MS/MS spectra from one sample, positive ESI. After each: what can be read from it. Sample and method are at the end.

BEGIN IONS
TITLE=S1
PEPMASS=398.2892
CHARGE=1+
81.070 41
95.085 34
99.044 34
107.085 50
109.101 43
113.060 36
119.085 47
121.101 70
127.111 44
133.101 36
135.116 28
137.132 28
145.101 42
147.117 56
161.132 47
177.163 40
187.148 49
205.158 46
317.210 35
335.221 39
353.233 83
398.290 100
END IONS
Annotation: Ion formula C22H40NO5+; adduct and structure open. Class: Prenol lipids. (p = 1.00). It comes off at 4.0 min.
Peaks: 81.070: C6H9+ | 95.085: C7H11+ | 99.044: C5H7O2+ | 107.085: C8H11+ | 109.101: C8H13+ | 113.060: C6H9O2+ | 119.085: C9H11+ | 121.101: C9H13+ | 127.111: C8H15O+ | 133.101: C10H13+ | 135.116: C10H15+ | 137.132: C10H17+ | 145.101: C11H13+ | 147.117: C11H15+ | 161.132: C12H17+ | 177.163: C13H21+ | 187.148: C14H19+ | 205.158: C14H21O+ | 317.210: C20H29O3+ loss of C2H11NO2 | 335.221: C20H31O4+ loss of C2H9NO | 353.233: C20H33O5+ loss of C2H7N | 398.290: C22H40NO5+ precursor

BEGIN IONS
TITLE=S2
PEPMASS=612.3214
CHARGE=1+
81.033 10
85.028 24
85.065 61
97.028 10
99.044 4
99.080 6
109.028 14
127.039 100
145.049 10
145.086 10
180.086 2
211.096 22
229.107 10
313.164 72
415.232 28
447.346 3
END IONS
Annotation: Likely formula C27H46O14 ([M+NH4]+, ion C27H50NO14+). (p = 0.99). It comes off at 4.1 min.
Peaks: 81.033: C5H5O+ | 85.028: C4H5O2+ | 85.065: C5H9O+ | 97.028: C5H5O2+ | 99.044: C5H7O2+ | 99.080: C6H11O+ | 109.028: C6H5O2+ | 127.039: C6H7O3+ | 145.049: C6H9O4+ | 145.086: C7H13O3+ | 211.096: C11H15O4+ | 229.107: C11H17O5+ | 313.164: C16H25O6+ | 415.232: C21H35O8+
Chance of each structure for C27H46O14 [M+NH4]+: 18% O-acyl sugar AS3, CCC(C)C(=O)OC1C(CO)OC(OC2(CO)OC(CO)C(O)C2O)C(OC(=O)C(C)CC)C1OC(=O)C(C)CC | 4% CC(C)CC(=O)OC1C(CO)OC(OC2(CO)OC(CO)C(O)C2O)C(OC(=O)CC(C)C)C1OC(=O)CC(C)C | 78% not listed

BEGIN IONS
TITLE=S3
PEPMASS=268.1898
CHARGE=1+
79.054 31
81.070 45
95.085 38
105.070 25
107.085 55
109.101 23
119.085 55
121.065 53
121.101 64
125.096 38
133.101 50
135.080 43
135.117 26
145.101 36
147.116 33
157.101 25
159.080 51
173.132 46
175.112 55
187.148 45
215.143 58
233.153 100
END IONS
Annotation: Likely formula C15H22O3 ([M+NH4]+, ion C15H26NO3+). (p = 0.94). It comes off at 4.0 min.
Peaks: 79.054: C6H7+ | 81.070: C6H9+ | 95.085: C7H11+ | 105.070: C8H9+ | 107.085: C8H11+ | 109.101: C8H13+ | 119.085: C9H11+ | 121.065: C8H9O+ | 121.101: C9H13+ | 125.096: C8H13O+ | 133.101: C10H13+ | 135.080: C9H11O+ | 135.117: C10H15+ | 145.101: C11H13+ | 147.116: C11H15+ | 157.101: C12H13+ | 173.132: C13H17+ loss of C2H9NO3 | 175.112: C12H15O+ loss of C3H11NO2 | 187.148: C14H19+ loss of CH7NO3 | 215.143: C15H19O+ loss of 2 H2O + NH3 | 233.153: C15H21O2+ loss of H2O + NH3

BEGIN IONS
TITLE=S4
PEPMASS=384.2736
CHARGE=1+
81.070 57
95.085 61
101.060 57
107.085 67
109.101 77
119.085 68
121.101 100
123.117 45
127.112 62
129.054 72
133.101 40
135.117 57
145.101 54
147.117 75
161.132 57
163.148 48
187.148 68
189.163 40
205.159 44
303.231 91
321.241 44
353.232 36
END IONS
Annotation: Best ion formula, uncertain: C21H38NO5+. (p = 0.89). It comes off at 4.0 min.
Peaks: 81.070: C6H9+ | 95.085: C7H11+ | 101.060: C5H9O2+ | 107.085: C8H11+ | 109.101: C8H13+ | 119.085: C9H11+ | 121.101: C9H13+ | 123.117: C9H15+ | 127.112: C8H15O+ | 129.054: C6H9O3+ | 133.101: C10H13+ | 135.117: C10H15+ | 145.101: C11H13+ | 147.117: C11H15+ | 161.132: C12H17+ | 163.148: C12H19+ | 187.148: C14H19+ | 189.163: C14H21+ | 205.159: C14H21O+ | 303.231: C20H31O2+ loss of CH7NO3 | 321.241: C20H33O3+ loss of CH5NO2 | 353.232: C20H33O5+ loss of CH5N

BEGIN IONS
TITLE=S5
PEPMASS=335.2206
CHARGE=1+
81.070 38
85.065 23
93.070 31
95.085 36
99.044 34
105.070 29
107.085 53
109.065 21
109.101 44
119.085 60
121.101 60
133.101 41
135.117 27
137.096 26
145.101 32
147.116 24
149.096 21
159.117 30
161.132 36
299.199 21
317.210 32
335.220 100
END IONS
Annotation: Ion formula C20H31O4+; adduct and structure open. (p = 1.00) Possibly an in-source product of S1. It comes off at 4.0 min.
Peaks: 81.070: C6H9+ | 85.065: C5H9O+ | 93.070: C7H9+ | 95.085: C7H11+ | 99.044: C5H7O2+ | 105.070: C8H9+ | 107.085: C8H11+ | 109.065: C7H9O+ | 109.101: C8H13+ | 119.085: C9H11+ | 121.101: C9H13+ | 133.101: C10H13+ | 135.117: C10H15+ | 137.096: C9H13O+ | 145.101: C11H13+ | 147.116: C11H15+ | 149.096: C10H13O+ | 159.117: C12H15+ | 161.132: C12H17+ | 299.199: C20H27O2+ loss of 2 H2O | 317.210: C20H29O3+ loss of H2O | 335.220: C20H31O4+ precursor

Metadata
Mass spectrometer: Q Exactive
Extract: methanol-water (1:1)
Material: tobacco stain extract
Method: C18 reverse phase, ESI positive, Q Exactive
Run type: standard
Project: phase2 1000 teeth
Accession: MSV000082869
